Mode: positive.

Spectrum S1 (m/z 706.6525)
strong (>30%): 409.382 [C30H49+]
medium (5-30%): 109.101 [C8H13+] 123.116 137.131 149.132 177.163 191.179 203.180 205.193 [C15H25+] 217.195 [C16H25+] 231.210 [C17H27+] 259.242 [C19H31+] 410.384 437.415 [C32H53+] 601.490
weak (<5%): 95.086 [C7H11+] 130.159 163.145 179.178 [C13H23+] 189.165 229.193 [C17H25+] 257.227 [C19H29+]
ID: C48H84NO2+; most likely C48H80O2 as [M+NH4]+. No structure assigned. Likely class: Prenol lipids. Estimated probability 0.97. Eluted at 18.0 min.
Possible structures for C48H80O2 [M+NH4]+ (probability): 0.36 CCCCCC=CCC=CCCCCCCCC(=O)OC1CCC2(C)C3=C(CCC2C1(C)C)C1(C)CCC(C(C)CCC=C(C)C)C1(C)CC3; 0.10 C=C(C)C1CCC2(C)CCC3(C)C(CCC4C5(C)CCC(OC(=O)CC=CCCCCCCCC=CCCCCC)C(C)(C)C5CCC43C)C12; 0.54 none of these

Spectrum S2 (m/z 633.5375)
strong (>30%): 191.180 409.384
medium (5-30%): 109.103 121.100 135.117 149.134 163.148 203.180 205.197 [C12H26FO+] 217.194 219.208 [C16H27+] 299.272 407.370 410.389
weak (<5%): 107.086 147.118 175.149 192.182 231.209 [C17H27+] 601.479
ID: C35H66FN8O+ fits the precursor and fragments; [M+H]+ of C35H65FN8O. Structure not assigned. Eluted at 18.3 min.

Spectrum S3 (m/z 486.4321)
strong (>30%): 409.384 [C30H49+ loss of C2H7NO2] 410.386
medium (5-30%): 135.117 137.132 149.132 191.180 205.196 [C15H25+] 217.194 [C16H25+] 219.210 [C16H27+] 411.389 469.403 [C32H53O2+ loss of NH3]
weak (<5%): 95.087 [C7H11+] 109.101 [C8H13+] 123.117 163.147 203.179 229.195 [C17H25+] 259.242 [C19H31+]
ID: C32H56NO2+; most likely C32H52O2 as [M+NH4]+. No structure assigned. Estimated probability 0.94. Eluted at 18.7 min.
Possible structures for C32H52O2 [M+NH4]+ (probability): 0.19 lupeol acetate, C=C(C)C1CCC2(C)CCC3(C)C(CCC4C5(C)CCC(OC(C)=O)C(C)(C)C5CCC43C)C12; 0.12 taraxasterol acetate, C=C1CCC2(C)CCC3(C)C(CCC4C5(C)CCC(OC(C)=O)C(C)(C)C5CCC43C)C2C1C; 0.09 Germanicol acetate, CC(=O)OC1CCC2(C)C(CCC3(C)C2CCC2C4=CC(C)(C)CCC4(C)CCC23C)C1(C)C; 0.60 none of these

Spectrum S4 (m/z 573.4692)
strong (>30%): 149.096 [C10H13O+] 177.164 229.195 [C17H25+] 241.195 [C18H25+] 407.368 [C30H47+ loss of C10H14O2] 408.371
medium (5-30%): 95.085 [C7H11+] 107.049 [C7H7O+] 109.101 [C8H13+] 121.101 123.117 133.102 [C10H13+] 135.118 137.132 149.132 161.132 [C12H17+] 163.149 167.108 [C10H15O2+] 175.147 [C13H19+] 187.148 [C14H19+] 189.163 191.180 201.164 [C15H21+] 203.180 215.180 [C16H23+] 217.196 [C16H25+] 227.179 [C17H23+] 230.199 231.210 [C17H27+] 242.200 255.210 [C19H27+] 257.226 [C19H29+] 283.243 [C21H31+] 395.293 [C27H39O2+ loss of C13H22] 409.378 [C30H49+ loss of C10H12O2] 573.467 [C40H61O2+ (precursor)]
ID: Composition C40H61O2+; not identified further. Estimated probability 0.91. Eluted at 18.8 min.

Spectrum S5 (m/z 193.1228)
strong (>30%): 105.071 [C8H9+ loss of C4H8O2] 133.065 [C9H9O+ loss of C3H8O] 147.117 [C11H15+ loss of CH2O2] 175.112 [C12H15O+ loss of H2O]
medium (5-30%): 79.053 [C6H7+ loss of C6H10O2] 81.071 [C6H9+ loss of C6H8O2] 91.055 [C7H7+ loss of C5H10O2] 93.070 [C7H9+ loss of C5H8O2] 106.074 107.050 [C7H7O+ loss of C5H10O] 107.085 [C8H11+ loss of C4H6O2] 109.101 [C8H13+ loss of C4H4O2] 119.049 [C8H7O+ loss of C4H10O] 119.085 [C9H11+ loss of C3H6O2] 133.099 [C10H13+ loss of C2H4O2] 134.070 148.122 151.073 157.101 [C12H13+ loss of 2 H2O] 176.118 193.126
weak (<5%): 85.031 137.063
ID: Composition C12H17O2+; not identified further. Estimated probability 1.00. Eluted at 18.8 min.

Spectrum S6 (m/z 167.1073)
strong (>30%): 79.054 [C6H7+ loss of C4H8O2] 81.070 [C6H9+ loss of C4H6O2] 93.071 [C7H9+ loss of C3H6O2] 107.050 [C7H7O+ loss of C3H8O] 121.101 125.060 [C7H9O2+ loss of C3H6] 149.096 [C10H13O+ loss of H2O]
medium (5-30%): 77.042 83.052 91.054 [C7H7+ loss of C3H8O2] 95.049 [C6H7O+ loss of C4H8O] 95.087 [C7H11+ loss of C3H4O2] 97.029 [C5H5O2+ loss of C5H10] 97.066 [C6H9O+ loss of C4H6O] 98.067 99.043 [C5H7O2+ loss of C5H8] 105.072 107.085 [C8H11+ loss of C2H4O2] 111.044 [C6H7O2+ loss of C4H8] 121.071 131.086 [C10H11+ loss of 2 H2O] 132.086 139.116 150.099
weak (<5%): 122.102
ID: Composition C10H15O2+; not identified further. Estimated probability 1.00. Eluted at 18.2 min.

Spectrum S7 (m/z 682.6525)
strong (>30%): 409.382 [C30H49+] 410.387
medium (5-30%): 81.071 [C6H9+] 88.076 95.086 [C7H11+] 97.103 [C7H13+] 107.085 [C8H11+] 109.101 [C8H13+] 121.101 123.116 133.102 [C10H13+] 135.117 137.132 147.116 [C11H15+] 149.133 161.133 [C12H17+] 163.148 175.149 [C13H19+] 177.164 189.164 191.180 203.179 205.195 [C15H25+] 217.195 [C16H25+] 219.210 [C16H27+] 229.195 [C17H25+] 231.211 [C17H27+] 239.055 257.226 [C19H29+] 259.241 [C19H31+] 269.225 [C20H29+] 271.242 [C20H31+] 285.258 [C21H33+] 411.394 [C30H51+] 425.252
weak (<5%): 313.128
ID: C46H84NO2+; most likely C46H80O2 as [M+NH4]+. No structure assigned. Estimated probability 0.92. Eluted at 18.4 min.

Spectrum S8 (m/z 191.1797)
strong (>30%): 191.180
medium (5-30%): 95.086 [C7H11+ loss of C7H12] 107.087 [C8H11+ loss of C6H12] 109.101 [C8H13+ loss of C6H10] 121.100 135.117 149.132
weak (<5%): 81.068 [C6H9+ loss of C8H14] 83.085 [C6H11+ loss of C8H12] 89.058 92.004 93.070 [C7H9+ loss of C7H14] 97.900 103.063 105.066 108.091 109.121 110.108 111.115 [C8H15+ loss of C6H8] 113.062 122.107 123.100 123.115 124.118 127.851 129.828 132.123 136.118 140.899 147.116 [C11H15+ loss of C3H8] 148.111 149.160 155.071 157.053 168.004 174.206
ID: Composition C14H23+; not identified further. Estimated probability 1.00. Eluted at 18.7 min.

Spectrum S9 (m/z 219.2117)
strong (>30%): 149.132 219.210 [C16H27+ (precursor)]
medium (5-30%): 81.070 [C6H9+ loss of C10H18] 93.069 [C7H9+ loss of C9H18] 95.086 [C7H11+ loss of C9H16] 107.085 [C8H11+ loss of C8H16] 109.100 [C8H13+ loss of C8H14] 121.099 123.117 135.117 150.137 163.148 177.166
weak (<5%): 137.133
ID: Composition C16H27+; not identified further. Estimated probability 0.92. Eluted at 18.0 min.

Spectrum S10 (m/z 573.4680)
strong (>30%): 149.096 [C10H13O+] 177.163 229.195 [C17H25+] 407.368 [C30H47+ loss of C10H14O2] 408.370
medium (5-30%): 95.086 [C7H11+] 107.049 [C7H7O+] 107.086 [C8H11+] 109.101 [C8H13+] 119.085 [C9H11+] 121.102 123.117 133.100 [C10H13+] 135.117 137.133 147.116 [C11H15+] 149.134 161.133 [C12H17+] 163.148 167.107 [C10H15O2+] 175.148 [C13H19+] 187.148 [C14H19+] 189.164 191.180 201.164 [C15H21+] 203.180 215.178 [C16H23+] 217.194 [C16H25+] 227.180 [C17H23+] 231.210 [C17H27+] 241.195 [C18H25+] 257.227 [C19H29+] 283.243 [C21H31+] 325.286 [C24H37+] 409.378 [C30H49+ loss of C10H12O2] 573.465 [C40H61O2+ (precursor)]
ID: Composition C40H61O2+; not identified further. Estimated probability 0.91. Eluted at 18.8 min.

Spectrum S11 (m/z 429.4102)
strong (>30%): 191.179 429.409 [C30H53O+ (precursor)]
medium (5-30%): 95.087 [C7H11+] 109.101 [C8H13+] 111.118 [C8H15+] 119.086 [C9H11+] 123.117 135.116 137.132 151.148 [C11H19+] 165.162 [C12H21+] 189.163 192.184 203.180 207.210 [C15H27+] 217.193 [C16H25+] 221.227 [C16H29+] 411.401 [C30H51+ loss of H2O] 412.400
weak (<5%): 81.070 [C6H9+] 97.101 [C7H13+] 121.102 125.134 [C9H17+] 135.081 [C9H11O+] 149.134 161.133 [C12H17+] 163.148 165.090 175.148 [C13H19+] 179.178 [C13H23+] 193.193 [C14H25+] 205.196 [C15H25+] 207.177 219.211 [C16H27+] 415.215 427.389
ID: C30H53O+; most likely C30H52O as [M+H]+. No structure assigned. Estimated probability 0.98. Eluted at 18.7 min.

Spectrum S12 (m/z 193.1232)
strong (>30%): 105.071 [C8H9+ loss of C4H8O2] 133.065 [C9H9O+ loss of C3H8O] 147.118 [C11H15+ loss of CH2O2] 175.112 [C12H15O+ loss of H2O]
medium (5-30%): 79.059 91.056 95.085 [C7H11+ loss of C5H6O2] 107.049 [C7H7O+ loss of C5H10O] 107.086 [C8H11+ loss of C4H6O2] 109.100 [C8H13+ loss of C4H4O2] 119.049 [C8H7O+ loss of C4H10O] 119.086 [C9H11+ loss of C3H6O2] 129.070 [C10H9+ loss of C2H8O2] 134.069 148.120 151.076 [C9H11O2+ loss of C3H6] 176.116 193.124 [C12H17O2+ (precursor)]
weak (<5%): 106.077 147.078 [C10H11O+ loss of C2H6O]
ID: Composition C12H17O2+; not identified further. Estimated probability 1.00. Eluted at 18.4 min.

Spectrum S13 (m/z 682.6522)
strong (>30%): 191.179 409.382 [C30H49+] 410.385
medium (5-30%): 81.070 [C6H9+] 95.086 [C7H11+] 107.085 [C8H11+] 109.101 [C8H13+] 121.101 123.116 135.116 137.132 147.116 [C11H15+] 149.132 161.132 [C12H17+] 163.148 175.148 [C13H19+] 177.163 189.164 192.182 203.179 205.195 [C15H25+] 217.195 [C16H25+] 229.195 [C17H25+] 231.210 [C17H27+] 257.227 [C19H29+] 259.242 [C19H31+] 271.241 [C20H31+] 285.257 [C21H33+] 327.304 [C24H39+] 411.393 [C30H51+]
weak (<5%): 133.102 [C10H13+] 151.147 [C11H19+] 178.167 219.211 [C16H27+] 299.273 [C22H35+]
ID: C46H84NO2+; most likely C46H80O2 as [M+NH4]+. No structure assigned. Estimated probability 0.93. Eluted at 18.0 min.

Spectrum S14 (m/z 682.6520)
strong (>30%): 177.164 191.179 409.382 [C30H49+] 410.386
medium (5-30%): 81.070 [C6H9+] 95.086 [C7H11+] 107.085 [C8H11+] 109.101 [C8H13+] 121.101 123.117 133.101 [C10H13+] 135.116 137.132 147.116 [C11H15+] 149.132 151.147 [C11H19+] 161.131 [C12H17+] 163.147 175.147 [C13H19+] 187.148 [C14H19+] 189.164 203.179 205.195 [C15H25+] 215.177 [C16H23+] 217.194 [C16H25+] 219.210 [C16H27+] 229.195 [C17H25+] 231.210 [C17H27+] 233.224 [C17H29+] 257.226 [C19H29+] 259.240 [C19H31+] 271.240 [C20H31+] 285.258 [C21H33+] 327.304 [C24H39+] 411.392
weak (<5%): 178.166
ID: C46H84NO2+; most likely C46H80O2 as [M+NH4]+. No structure assigned. Estimated probability 0.92. Eluted at 18.0 min.

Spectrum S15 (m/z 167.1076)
strong (>30%): 107.050 [C7H7O+ loss of C3H8O] 121.102 149.097 [C10H13O+ loss of H2O]
medium (5-30%): 79.055 [C6H7+ loss of C4H8O2] 81.069 [C6H9+ loss of C4H6O2] 83.051 93.033 [C6H5O+ loss of C4H10O] 93.070 [C7H9+ loss of C3H6O2] 93.078 93.081 95.084 [C7H11+ loss of C3H4O2] 97.064 [C6H9O+ loss of C4H6O] 105.068 [C8H9+ loss of C2H6O2] 109.079 111.039 112.049 124.082 125.062 126.024 126.111 127.048 131.084 [C10H11+ loss of 2 H2O] 140.077 149.030 150.069 150.099 151.096 158.066 159.197
weak (<5%): 95.047 [C6H7O+ loss of C4H8O] 98.947 133.059
ID: Composition C10H15O2+; not identified further. Estimated probability 1.00. Eluted at 18.5 min.

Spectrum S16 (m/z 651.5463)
strong (>30%): 191.178 409.380 410.385
medium (5-30%): 109.100 [C8H13+] 121.102 147.119 [C8H16FO+] 149.136 192.184 203.179 205.195 207.137 217.200 [C10H25N4O+] 231.210
weak (<5%): 135.116 206.200 601.490
ID: Ion C37H69F2N6O+; neutral C37H68F2N6O, RDBE 6; structure open. Eluted at 18.1 min.

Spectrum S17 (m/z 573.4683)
strong (>30%): 123.117 149.096 [C10H13O+] 229.195 [C17H25+] 241.194 [C18H25+] 407.369 [C30H47+ loss of C10H14O2]
medium (5-30%): 81.071 [C6H9+] 95.085 [C7H11+] 107.050 [C7H7O+] 109.101 [C8H13+] 121.102 133.102 [C10H13+] 135.117 163.150 167.104 173.132 [C13H17+] 187.150 189.164 191.180 201.164 [C15H21+] 203.179 205.193 [C15H25+] 215.180 [C16H23+] 217.193 [C16H25+] 227.178 [C17H23+] 230.199 242.197 255.210 [C19H27+] 257.227 [C19H29+] 269.226 [C20H29+] 283.242 [C21H31+] 297.253 299.164 395.292 [C27H39O2+ loss of C13H22] 408.370 409.382 [C30H49+ loss of C10H12O2] 573.465 [C40H61O2+ (precursor)]
ID: Composition C40H61O2+; not identified further. Estimated probability 0.91. Eluted at 18.6 min.

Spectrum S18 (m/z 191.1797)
strong (>30%): 191.180
medium (5-30%): 95.086 [C7H11+ loss of C7H12] 109.101 [C8H13+ loss of C6H10] 121.102 135.117
weak (<5%): 70.046 91.100 93.071 [C7H9+ loss of C7H14] 99.974 107.087 122.102 123.097 133.066 136.119 143.854 147.115 [C11H15+ loss of C3H8] 149.132 150.147 163.146
ID: Composition C14H23+; not identified further. Estimated probability 1.00. Eluted at 18.2 min.

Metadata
Sample origin: Euphorbia platyclada
Instrument: Maxis II q-TOF
Preparation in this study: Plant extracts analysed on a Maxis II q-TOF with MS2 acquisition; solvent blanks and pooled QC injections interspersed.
Material: stem
Project: Various plant parts
